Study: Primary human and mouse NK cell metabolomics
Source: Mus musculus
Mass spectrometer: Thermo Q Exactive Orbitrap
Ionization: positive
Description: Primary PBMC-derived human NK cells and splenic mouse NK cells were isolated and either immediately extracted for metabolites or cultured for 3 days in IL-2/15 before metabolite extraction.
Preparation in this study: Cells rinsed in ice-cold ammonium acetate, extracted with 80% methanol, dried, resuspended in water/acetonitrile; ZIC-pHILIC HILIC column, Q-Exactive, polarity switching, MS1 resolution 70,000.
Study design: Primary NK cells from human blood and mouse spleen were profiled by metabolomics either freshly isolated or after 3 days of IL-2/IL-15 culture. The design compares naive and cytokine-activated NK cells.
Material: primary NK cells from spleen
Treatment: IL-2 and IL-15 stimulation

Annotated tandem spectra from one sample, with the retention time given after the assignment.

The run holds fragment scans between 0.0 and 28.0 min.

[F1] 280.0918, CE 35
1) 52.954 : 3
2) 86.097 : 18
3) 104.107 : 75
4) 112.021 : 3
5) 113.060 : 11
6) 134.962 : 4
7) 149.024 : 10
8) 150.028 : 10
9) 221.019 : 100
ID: Glycero-3-phosphocholine, C[N+](C)(C)CCOP(=O)([O-])OCC(O)CO or a close isomer (C8H20NO6P, [M+Na]+). Eluted at 7.7 min.
Fragment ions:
- 86.097: C5H12N+ (C3H8NaO6P lost)
- 104.107: C5H14NO+ (C3H6NaO5P lost)
- 113.060: C6H9O2+ (C2H11NNaO4P lost)
- 221.019: C5H11NaO6P+ (C3H9N lost)
Ranked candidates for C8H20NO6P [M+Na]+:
- Glycero-3-phosphocholine, C[N+](C)(C)CCOP(=O)([O-])OCC(O)CO: 48%
- other: 52%

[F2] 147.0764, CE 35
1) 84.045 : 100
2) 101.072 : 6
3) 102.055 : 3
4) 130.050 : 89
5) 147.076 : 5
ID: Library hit: Glutamine; C5H10N2O3; [M+H]+; NC(=O)CCC(N)C(=O)O. Eluted at 8.1 min.
Fragment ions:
- 84.045: C4H6NO+ (CH5NO2 lost)
- 101.072: C4H9N2O+ (CH2O2 lost)
- 102.055: C4H8NO2+ (CH3NO lost)
- 130.050: C5H8NO3+ (NH3 lost)
- 147.076: C5H11N2O3+ precursor

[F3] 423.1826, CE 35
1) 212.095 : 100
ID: Composition C14H35N2O8S2+; not identified further. Another ion of the same compound would help confirm this. Eluted at 6.1 min.
Fragment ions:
- 212.095: C7H18NO4S+

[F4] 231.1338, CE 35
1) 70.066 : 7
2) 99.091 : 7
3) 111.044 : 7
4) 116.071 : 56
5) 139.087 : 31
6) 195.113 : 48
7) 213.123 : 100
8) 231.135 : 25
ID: Best ion formula, uncertain: C10H19N2O4+. Class: Carboxylic acids and derivatives. Eluted at 6.5 min.
Fragment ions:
- 70.066: C4H8N+ (C6H11NO4 lost)
- 99.091: C5H11N2+ (C5H8O4 lost)
- 111.044: C6H7O2+ (C4H12N2O2 lost)
- 116.071: C5H10NO2+ (C5H9NO2 lost)
- 139.087: C7H11N2O+ (C3H8O3 lost)
- 195.113: C10H15N2O2+ (2 H2O lost)
- 213.123: C10H17N2O3+ (H2O lost)
- 231.135: C10H19N2O4+ precursor

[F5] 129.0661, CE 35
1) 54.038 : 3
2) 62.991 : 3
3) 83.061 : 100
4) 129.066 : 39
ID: Composition C5H9N2O2+; not identified further. Eluted at 8.0 min.
Fragment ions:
- 83.061: C4H7N2+ (CH2O2 lost)
- 129.066: C5H9N2O2+ precursor

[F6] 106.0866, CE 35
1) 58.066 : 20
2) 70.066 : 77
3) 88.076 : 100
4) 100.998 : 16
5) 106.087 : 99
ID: [M+H]+ of C4H11NO2: Diethanolamine, OCCNCCO. Class: Organonitrogen compounds. Eluted at 7.6 min.
Fragment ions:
- 58.066: C3H8N+ (CH4O2 lost)
- 70.066: C4H8N+ (2 H2O lost)
- 88.076: C4H10NO+ (H2O lost)
- 106.087: C4H12NO2+ precursor
Ranked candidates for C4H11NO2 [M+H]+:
- Diethanolamine, OCCNCCO: 90%
- other: 10%

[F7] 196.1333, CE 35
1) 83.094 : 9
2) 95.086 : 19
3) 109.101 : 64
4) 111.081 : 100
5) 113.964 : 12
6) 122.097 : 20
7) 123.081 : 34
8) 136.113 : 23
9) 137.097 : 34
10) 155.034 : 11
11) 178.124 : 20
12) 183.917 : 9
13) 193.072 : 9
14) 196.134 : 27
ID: Composition C11H18NO2+; not identified further. Eluted at 5.8 min.
Fragment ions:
- 95.086: C7H11+ (C4H7NO2 lost)
- 109.101: C8H13+ (C3H5NO2 lost)
- 111.081: C7H11O+ (C4H7NO lost)
- 122.097: C8H12N+ (C3H6O2 lost)
- 123.081: C8H11O+ (C3H7NO lost)
- 136.113: C9H14N+ (C2H4O2 lost)
- 137.097: C9H13O+ (C2H5NO lost)
- 178.124: C11H16NO+ (H2O lost)
- 196.134: C11H18NO2+ precursor

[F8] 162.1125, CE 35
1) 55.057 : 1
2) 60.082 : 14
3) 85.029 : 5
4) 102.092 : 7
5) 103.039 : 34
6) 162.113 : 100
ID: Composition C7H16NO3+; not identified further. Eluted at 6.6 min.
Fragment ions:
- 60.082: C3H10N+ (C4H6O3 lost)
- 85.029: C4H5O2+ (C3H11NO lost)
- 102.092: C5H12NO+ (C2H4O2 lost)
- 103.039: C4H7O3+ (C3H9N lost)
- 162.113: C7H16NO3+ precursor

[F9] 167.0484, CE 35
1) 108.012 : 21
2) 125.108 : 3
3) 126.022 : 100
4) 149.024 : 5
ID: Composition C4H11N2O3S+; not identified further. Eluted at 8.2 min.
Fragment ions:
- 108.012: C2H6NO2S+ (C2H5NO lost)
- 126.022: C2H8NO3S+ (C2H3N lost)

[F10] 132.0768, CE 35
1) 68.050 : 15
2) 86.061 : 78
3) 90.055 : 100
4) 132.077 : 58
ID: Putatively Creatine (C4H9N3O2, [M+H]+): CN(CC(=O)O)C(=N)N. Eluted at 7.7 min.
Fragment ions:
- 90.055: C3H8NO2+ (CH2N2 lost)
- 132.077: C4H10N3O2+ precursor

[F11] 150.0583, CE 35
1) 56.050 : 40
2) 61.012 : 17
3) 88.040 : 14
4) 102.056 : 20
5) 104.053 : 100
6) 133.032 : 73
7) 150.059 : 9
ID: Putatively Methionine (C5H11NO2S, [M+H]+): CSCCC(N)C(=O)O. Eluted at 5.6 min.
Fragment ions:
- 56.050: C3H6N+ (C2H6O2S lost)
- 61.012: C2H5S+ (C3H7NO2 lost)
- 102.056: C4H8NO2+ (CH4S lost)
- 104.053: C4H10NS+ (CH2O2 lost)
- 133.032: C5H9O2S+ (NH3 lost)
- 150.059: C5H12NO2S+ precursor

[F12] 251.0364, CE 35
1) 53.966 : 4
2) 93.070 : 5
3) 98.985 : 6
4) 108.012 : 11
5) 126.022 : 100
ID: Composition C4H15N2O6S2+; not identified further. Eluted at 8.5 min.
Fragment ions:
- 108.012: C2H6NO2S+ (C2H9NO4S lost)
- 126.022: C2H8NO3S+ (C2H7NO3S lost)

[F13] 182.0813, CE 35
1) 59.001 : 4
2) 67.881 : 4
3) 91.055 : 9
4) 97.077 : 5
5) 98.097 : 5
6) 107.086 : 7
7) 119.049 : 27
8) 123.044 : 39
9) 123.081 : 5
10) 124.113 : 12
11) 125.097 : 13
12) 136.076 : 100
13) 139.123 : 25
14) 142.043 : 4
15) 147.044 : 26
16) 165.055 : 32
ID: Formula C9H11NO3, ion [M+H]+. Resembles Tyrosine (NC(Cc1ccc(O)cc1)C(=O)O) but not peak for peak; possibly an isomer. Eluted at 6.7 min.
Fragment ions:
- 91.055: C7H7+ (C2H5NO3 lost)
- 119.049: C8H7O+ (CH5NO2 lost)
- 123.044: C7H7O2+ (C2H5NO lost)
- 136.076: C8H10NO+ (CH2O2 lost)
- 147.044: C9H7O2+ (H2O + NH3 lost)
- 165.055: C9H9O3+ (NH3 lost)

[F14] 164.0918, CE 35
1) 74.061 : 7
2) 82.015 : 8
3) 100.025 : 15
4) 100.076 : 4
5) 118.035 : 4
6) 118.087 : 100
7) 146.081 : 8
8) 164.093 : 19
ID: Bicine, C6H13NO4, [M+H]+, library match (level 2). SMILES OCCN(CCO)CC(=O)O. (Organic acids and derivatives > Carboxylic acids and derivatives). Eluted at 5.9 min.
Fragment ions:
- 74.061: C3H8NO+ (C3H6O3 lost)
- 100.076: C5H10NO+ (CH2O2 + H2O lost)
- 118.087: C5H12NO2+ (CH2O2 lost)
- 146.081: C6H12NO3+ (H2O lost)
- 164.093: C6H14NO4+ precursor

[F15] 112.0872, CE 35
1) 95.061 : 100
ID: Likely formula C5H9N3 ([M+H]+, ion C5H10N3+). Eluted at 8.4 min.
Fragment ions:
- 95.061: C5H7N2+ (NH3 lost)
Ranked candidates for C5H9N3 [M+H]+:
- Histamine, NCCc1c[nH]cn1: 15%
- other: 85%

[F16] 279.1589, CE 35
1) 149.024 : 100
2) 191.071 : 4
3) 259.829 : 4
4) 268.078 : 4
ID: Composition C16H23O4+; not identified further. Class: Benzene and substituted derivatives. Eluted at 6.8 min.
Fragment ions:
- 149.024: C8H5O3+ (C8H18O lost)
- 191.071: C11H11O3+ (C5H12O lost)
Ranked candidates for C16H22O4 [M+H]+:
- Dibutyl phthalate, CCCCOC(=O)c1ccccc1C(=O)OCCCC: 30%
- Diisobutyl phthalate, CC(C)COC(=O)c1ccccc1C(=O)OCC(C)C: 9%
- Octyl hydrogen phthalate, CCCCCCCCOC(=O)c1ccccc1C(=O)O: 5%
- MEHP, CCCCC(CC)COC(=O)c1ccccc1C(=O)O: 5%
- other: 51%

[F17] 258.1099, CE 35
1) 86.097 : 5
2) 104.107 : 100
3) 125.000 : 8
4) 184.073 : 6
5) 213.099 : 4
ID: Putatively Glycero-3-phosphocholine (C8H21NO6P, [M]+): C[N+](C)(C)CCOP(=O)(O)OCC(O)CO. Belongs to Lipids and lipid-like molecules / Glycerophospholipids. Eluted at 7.4 min.
Fragment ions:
- 86.097: C5H12N+ (C3H9O6P lost)
- 104.107: C5H14NO+ (C3H7O5P lost)
- 125.000: C2H6O4P+ (C6H15NO2 lost)
- 184.073: C5H15NO4P+ (C3H6O2 lost)

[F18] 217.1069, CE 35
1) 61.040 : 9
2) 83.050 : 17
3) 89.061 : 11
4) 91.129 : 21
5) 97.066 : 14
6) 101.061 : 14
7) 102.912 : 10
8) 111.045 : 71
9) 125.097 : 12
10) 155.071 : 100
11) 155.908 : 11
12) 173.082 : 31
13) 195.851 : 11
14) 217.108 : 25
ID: Composition C10H17O5+; not identified further. Eluted at 6.1 min.
Fragment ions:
- 83.050: C5H7O+ (C5H10O4 lost)
- 89.061: C4H9O2+ (C6H8O3 lost)
- 97.066: C6H9O+ (C4H8O4 lost)
- 101.061: C5H9O2+ (C5H8O3 lost)
- 111.045: C6H7O2+ (C4H10O3 lost)
- 125.097: C8H13O+ (C2H4O4 lost)
- 155.071: C8H11O3+ (C2H6O2 lost)
- 173.082: C8H13O4+ (C2H4O lost)
- 217.108: C10H17O5+ precursor
Ranked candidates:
- bis(2-hydroxyethyl) hexanedioate, O=C(CCCCC(=O)OCCO)OCCO as [M+H-H2O]+: 14%
- Lactone G (AA-DEG), O=C1CCCCC(=O)OCCOCCO1 as [M+H]+: 14%
- 6-[2-(2-hydroxyethoxy)ethoxy]-6-oxohexanoic acid, O=C(O)CCCCC(=O)OCCOCCO as [M+H-H2O]+: 10%
- other: 62%
